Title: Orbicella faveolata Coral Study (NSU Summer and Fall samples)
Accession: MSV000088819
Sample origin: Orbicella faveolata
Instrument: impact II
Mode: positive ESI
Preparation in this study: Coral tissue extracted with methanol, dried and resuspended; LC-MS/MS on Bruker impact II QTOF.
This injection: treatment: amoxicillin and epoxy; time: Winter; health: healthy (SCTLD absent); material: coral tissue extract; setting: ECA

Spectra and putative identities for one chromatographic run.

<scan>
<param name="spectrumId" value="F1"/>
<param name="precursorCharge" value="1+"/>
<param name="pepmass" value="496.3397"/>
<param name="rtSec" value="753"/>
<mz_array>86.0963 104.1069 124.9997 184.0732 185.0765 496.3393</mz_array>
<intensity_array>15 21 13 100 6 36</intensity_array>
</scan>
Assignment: [M+H]+ of LPC 16:0, C24H50NO7P (rule-based lipid annotation). Branching and the place of the chain on the backbone are not determined.
Peaks:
  86.0963: C5H12N+
  104.1069: C5H14NO+
  124.9997: C2H6O4P+
  496.3393: precursor

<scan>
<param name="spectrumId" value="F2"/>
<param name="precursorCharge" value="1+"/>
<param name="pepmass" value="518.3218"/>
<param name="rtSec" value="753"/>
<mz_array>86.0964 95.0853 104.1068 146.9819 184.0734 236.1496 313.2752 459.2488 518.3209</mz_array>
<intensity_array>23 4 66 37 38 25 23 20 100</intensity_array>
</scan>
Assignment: Level 3: C24H50NO7P | [M+Na]+ | LPC 16:0 or isomer. The spectrum gives chain length, not branching or attachment site.
Peaks:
  86.0964: C5H12N+
  95.0853: C7H11+
  104.1068: C5H14NO+
  146.9819: C2H5NaO4P+
  459.2488: C21H41NaO7P+ loss of C3H9N
  518.3209: precursor

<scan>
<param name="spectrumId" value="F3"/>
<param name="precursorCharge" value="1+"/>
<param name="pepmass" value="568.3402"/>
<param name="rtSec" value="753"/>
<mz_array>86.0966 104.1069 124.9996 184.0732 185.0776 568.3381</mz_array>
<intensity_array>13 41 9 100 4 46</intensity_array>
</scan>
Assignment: LPC 22:6, C30H50NO7P, [M+H]+; lysophosphatidylcholine by its class-specific fragments. The chain is known only by its carbons and double bonds.
Peaks:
  86.0966: C5H12N+
  104.1069: C5H14NO+
  124.9996: C2H6O4P+
  568.3381: precursor

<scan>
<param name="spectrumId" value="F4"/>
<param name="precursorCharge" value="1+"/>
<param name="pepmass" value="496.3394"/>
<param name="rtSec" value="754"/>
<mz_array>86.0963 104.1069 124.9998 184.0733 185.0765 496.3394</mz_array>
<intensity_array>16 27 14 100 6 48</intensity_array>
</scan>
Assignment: [M+H]+ of LPC 16:0, C24H50NO7P (rule-based lipid annotation).
Peaks:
  86.0963: C5H12N+
  104.1069: C5H14NO+
  124.9998: C2H6O4P+
  496.3394: precursor

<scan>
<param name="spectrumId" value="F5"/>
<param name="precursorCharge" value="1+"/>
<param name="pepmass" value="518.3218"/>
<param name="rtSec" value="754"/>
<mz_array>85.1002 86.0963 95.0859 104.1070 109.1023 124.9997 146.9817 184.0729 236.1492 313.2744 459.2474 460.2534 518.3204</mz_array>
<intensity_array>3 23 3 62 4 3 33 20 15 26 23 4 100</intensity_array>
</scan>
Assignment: Lipid LPC 16:0 (C24H50NO7P, [M+Na]+), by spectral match. Branching and the place of the chain on the backbone are not determined.
Peaks:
  85.1002: C6H13+
  86.0963: C5H12N+
  95.0859: C7H11+
  104.1070: C5H14NO+
  146.9817: C2H5NaO4P+
  313.2744: C19H37O3+
  459.2474: C21H41NaO7P+ loss of C3H9N
  518.3204: precursor
